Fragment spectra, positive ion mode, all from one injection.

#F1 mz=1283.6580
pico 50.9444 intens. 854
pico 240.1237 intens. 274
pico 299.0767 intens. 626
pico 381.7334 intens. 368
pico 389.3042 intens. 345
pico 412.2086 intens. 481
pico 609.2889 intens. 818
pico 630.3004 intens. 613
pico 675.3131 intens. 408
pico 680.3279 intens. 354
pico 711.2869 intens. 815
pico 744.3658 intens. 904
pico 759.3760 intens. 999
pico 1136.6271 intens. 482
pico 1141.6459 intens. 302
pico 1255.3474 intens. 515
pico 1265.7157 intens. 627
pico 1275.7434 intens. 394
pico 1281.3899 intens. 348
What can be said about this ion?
Unknown. Retention time: 1.7 min.

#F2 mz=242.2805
pico 57.0686 intens. 192 C4H9+
pico 58.0698 intens. 25
pico 71.0826 intens. 112
pico 85.0994 intens. 60 C6H13+
pico 86.1013 intens. 24
pico 99.1171 intens. 9 C7H15+
pico 165.0660 intens. 13
pico 169.1960 intens. 11 C12H25+
pico 242.2825 intens. 999 precursor
What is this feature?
Ion formula C16H36N+; adduct and structure open. Confidence 1.00. Retention time: 2.6 min.

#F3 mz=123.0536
pico 53.0382 intens. 159 C4H5+
pico 54.0353 intens. 84
pico 55.0186 intens. 62
pico 69.0423 intens. 90
pico 70.0374 intens. 59
pico 70.0679 intens. 60
pico 78.0328 intens. 281 C5H4N+
pico 79.0408 intens. 86
pico 80.0493 intens. 999 C5H6N+
pico 81.0557 intens. 140
pico 84.0768 intens. 122
pico 96.0434 intens. 105 C5H6NO+
pico 105.0424 intens. 73
pico 106.0271 intens. 151 C6H4NO+
pico 107.0355 intens. 46
pico 108.0444 intens. 684
pico 109.0561 intens. 103
pico 123.0540 intens. 400 precursor
Annotation?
Level 3: C6H6N2O | [M+H]+ | Nicotinamide or isomer | NC(=O)c1cccnc1. Retention time: 0.4 min.

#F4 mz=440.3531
pico 57.0710 intens. 173 C4H9+
pico 71.0843 intens. 195 C5H11+
pico 83.0837 intens. 62 C6H11+
pico 85.1001 intens. 254 C6H13+
pico 86.1054 intens. 63
pico 87.0416 intens. 87
pico 89.0590 intens. 999 C4H9O2+
pico 90.0629 intens. 77
pico 91.0802 intens. 46
pico 99.1163 intens. 109 C7H15+
pico 117.0908 intens. 73 C6H13O2+
pico 133.0848 intens. 653 C6H13O3+
pico 134.0871 intens. 86
pico 177.1120 intens. 208 C8H17O4+
pico 229.2153 intens. 74 C14H29O2+
pico 281.1700 intens. 60
pico 283.1746 intens. 104 C12H27O7+
pico 336.2792 intens. 52
pico 423.3297 intens. 98 C22H47O7+
What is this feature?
C22H50NO7+; most likely C22H46O7 as [M+NH4]+. No structure assigned. Confidence 0.97. Retention time: 2.4 min.
Chance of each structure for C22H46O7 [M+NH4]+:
  CCCCCCCCCCOCCOCCOCCOCCOCCOCCO: 45%
  CC(C)CCCCCCCOCCOCCOCCOCCOCCOCCO: 6%
  something else: 49%

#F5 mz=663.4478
pico 207.1415 intens. 56
pico 439.2085 intens. 82
pico 495.2643 intens. 236 C30H40O4P+
pico 496.2584 intens. 52
pico 497.2576 intens. 64
pico 551.3273 intens. 342 C34H48O4P+
pico 552.3312 intens. 134
pico 607.3878 intens. 999 C38H56O4P+
pico 607.4896 intens. 108
pico 608.3954 intens. 593
pico 609.3856 intens. 108
pico 610.2770 intens. 56
Identity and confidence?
C42H63O4P, [M+H]+: Tris(2,4-di-tert-butylphenyl)phosphate or an isomer (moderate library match). CC(C)(C)c1ccc(OP(=O)(Oc2ccc(C(C)(C)C)cc2C(C)(C)C)Oc2ccc(C(C)(C)C)cc2C(C)(C)C)c(C(C)(C)C)c1. Retention time: 3.8 min.

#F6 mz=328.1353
pico 69.0338 intens. 67 C4H5O+
pico 71.0500 intens. 56 C4H7O+
pico 85.0629 intens. 42 C5H9O+
pico 97.0280 intens. 196 C5H5O2+
pico 108.0423 intens. 52
pico 127.0402 intens. 118
pico 134.0599 intens. 554 C8H8NO+
pico 135.0661 intens. 90
pico 152.0704 intens. 999 C8H10NO2+
pico 153.0709 intens. 158
pico 185.0417 intens. 88
pico 278.1005 intens. 100 C14H16NO5+
pico 296.1103 intens. 212 C14H18NO6+
pico 310.1275 intens. 288 C15H20NO6+
pico 312.1403 intens. 42
pico 328.1363 intens. 864 precursor
What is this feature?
Ion formula C15H22NO7+; adduct and structure open. Confidence 1.00. Retention time: 0.5 min.

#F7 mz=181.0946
pico 55.0521 intens. 34
pico 56.0493 intens. 63 C3H6N+
pico 70.0640 intens. 317 C4H8N+
pico 77.0374 intens. 37 C6H5+
pico 81.0327 intens. 30 C5H5O+
pico 84.0451 intens. 149 C4H6NO+
pico 111.0573 intens. 26
pico 125.0697 intens. 631 C6H9N2O+
pico 126.0727 intens. 35
pico 153.1028 intens. 108 C8H13N2O+
pico 154.0634 intens. 80
pico 154.1019 intens. 29
pico 167.0679 intens. 37
pico 181.0965 intens. 999 precursor
What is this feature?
Ion formula C9H13N2O2+; adduct and structure open. Confidence 1.00. Retention time: 1.1 min.

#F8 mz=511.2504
pico 70.0664 intens. 170 C4H8N+
pico 227.1158 intens. 154 C14H15N2O+
pico 228.1163 intens. 66
pico 229.1532 intens. 191 C11H21N2O3+
pico 255.1138 intens. 999
pico 256.1137 intens. 137 C19H14N+
pico 283.1063 intens. 504 C16H15N2O3+
pico 284.1090 intens. 168
pico 285.1138 intens. 64
pico 380.1597 intens. 149
pico 381.1578 intens. 85
What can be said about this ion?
C27H35N4O6+; most likely C27H34N4O6 as [M+H]+. No structure assigned. Confidence 0.93. Retention time: 1.6 min.

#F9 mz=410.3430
pico 57.0687 intens. 92 C4H9+
pico 89.0592 intens. 231
pico 133.0844 intens. 114
pico 239.1474 intens. 122 C10H23O6+
pico 393.3181 intens. 999 C21H45O6+
pico 394.3259 intens. 331
pico 395.3220 intens. 77
What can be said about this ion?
C21H48NO6+; most likely C21H44O6 as [M+NH4]+. No structure assigned. Likely class: Organooxygen compounds. Confidence 0.93. Retention time: 2.5 min.
Chance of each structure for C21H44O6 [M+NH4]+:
  2-[2-[2-[2-(2-undecoxyethoxy)ethoxy]ethoxy]ethoxy]ethanol, CCCCCCCCCCCOCCOCCOCCOCCOCCO: 45%
  CC(C)CCCCCCCCOCCOCCOCCOCCOCCO: 9%
  CCC(C)CCCCCCCOCCOCCOCCOCCOCCO: 7%
  CCCCCCCC(C)CCOCCOCCOCCOCCOCCO: 4%
  something else: 35%

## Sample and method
Organism or sample type: Antarctic bacteria
Acquired on: Agilent QTOF
Sample: medium: SBD; treatment: sodium nitroprusside (SNP)
Data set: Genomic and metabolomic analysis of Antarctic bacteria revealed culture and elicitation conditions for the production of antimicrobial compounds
